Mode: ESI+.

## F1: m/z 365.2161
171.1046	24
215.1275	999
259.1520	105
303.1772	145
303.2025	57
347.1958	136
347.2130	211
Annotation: C17H33O8+; most likely C17H32O8 as [M+H]+. No structure assigned. RT = 885 s.
Assigned peaks: 303.1772: C15H27O6+ (C2H6O2 lost); 259.1520: C13H23O5+ (C4H10O3 lost); 215.1275: C11H19O4+ (C6H14O4 lost)
Candidates for C17H32O8 [M+H]+, with the chance of each: O=C(O)CCCCCCCC(=O)OCCOCCOCCOCCO (in silico) (0.20); bis[2-(2-hydroxyethoxy)ethyl] nonanedioate, O=C(CCCCCCCC(=O)OCCOCCO)OCCOCCO (0.03); other (0.77)

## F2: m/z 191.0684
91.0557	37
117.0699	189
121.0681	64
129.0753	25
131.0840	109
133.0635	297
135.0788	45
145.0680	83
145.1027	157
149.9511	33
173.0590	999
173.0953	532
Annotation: The ion is C11H11O3+. RT = 889 s.
Assigned peaks: 173.0590: C11H9O2+ (H2O lost); 135.0788: C9H11O+ (C2O2 lost); 133.0635: C9H9O+ (C2H2O2 lost); 117.0699: C9H9+ (C2H2O3 lost)

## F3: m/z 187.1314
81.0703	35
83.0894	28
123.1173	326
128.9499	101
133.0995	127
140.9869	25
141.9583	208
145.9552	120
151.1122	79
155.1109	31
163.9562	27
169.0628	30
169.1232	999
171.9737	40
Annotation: C10H19O3+; most likely C10H18O3 as [M+H]+. No structure assigned. RT = 886 s.
Assigned peaks: 169.1232: C10H17O2+ (H2O lost); 151.1122: C10H15O+ (2 H2O lost); 133.0995: C10H13+ (3 H2O lost); 123.1173: C9H15+ (CH2O2 + H2O lost)
Candidates for C10H18O3 [M+H]+, with the chance of each: 10-oxocapric acid, O=CCCCCCCCCC(=O)O (0.26); 9-oxo capric acid, CC(=O)CCCCCCCC(=O)O (0.09); 4-Oxodecanoic acid, CCCCCCC(=O)CCC(=O)O (0.06); other (0.59)

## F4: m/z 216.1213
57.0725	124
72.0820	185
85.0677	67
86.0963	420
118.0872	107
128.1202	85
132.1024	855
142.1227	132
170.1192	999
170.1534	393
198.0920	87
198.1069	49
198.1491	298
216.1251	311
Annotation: C10H18NO4+; most likely C10H17NO4 as [M+H]+. No structure assigned. Class: Carboxylic acids and derivatives. RT = 885 s.
Assigned peaks: 216.1251: C10H18NO4+ (precursor); 170.1192: C9H16NO2+ (CH2O2 lost); 142.1227: C8H16NO+ (C2H2O3 lost); 132.1024: C6H14NO2+ (C4H4O2 lost); 118.0872: C5H12NO2+ (C5H6O2 lost); 86.0963: C5H12N+ (C5H6O4 lost); 72.0820: C4H10N+ (C6H8O4 lost)

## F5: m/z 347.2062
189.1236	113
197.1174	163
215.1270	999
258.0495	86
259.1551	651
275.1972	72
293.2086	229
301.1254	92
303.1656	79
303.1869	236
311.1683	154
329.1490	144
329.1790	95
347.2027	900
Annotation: The ion is C17H31O7+. Another ion of the same compound would help confirm this. RT = 885 s.
Assigned peaks: 259.1551: C13H23O5+ (C4H8O2 lost); 215.1270: C11H19O4+ (C6H12O3 lost); 197.1174: C11H17O3+ (C6H14O4 lost)

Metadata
Organism: Aspergillus sydowii
Instrument: TripleTOF 5600
Time: 4 days
Method: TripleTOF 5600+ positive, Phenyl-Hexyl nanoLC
Treatment: 5.13 M NaCl
Strain: EXF-12860
Material: culture supernatant
Study: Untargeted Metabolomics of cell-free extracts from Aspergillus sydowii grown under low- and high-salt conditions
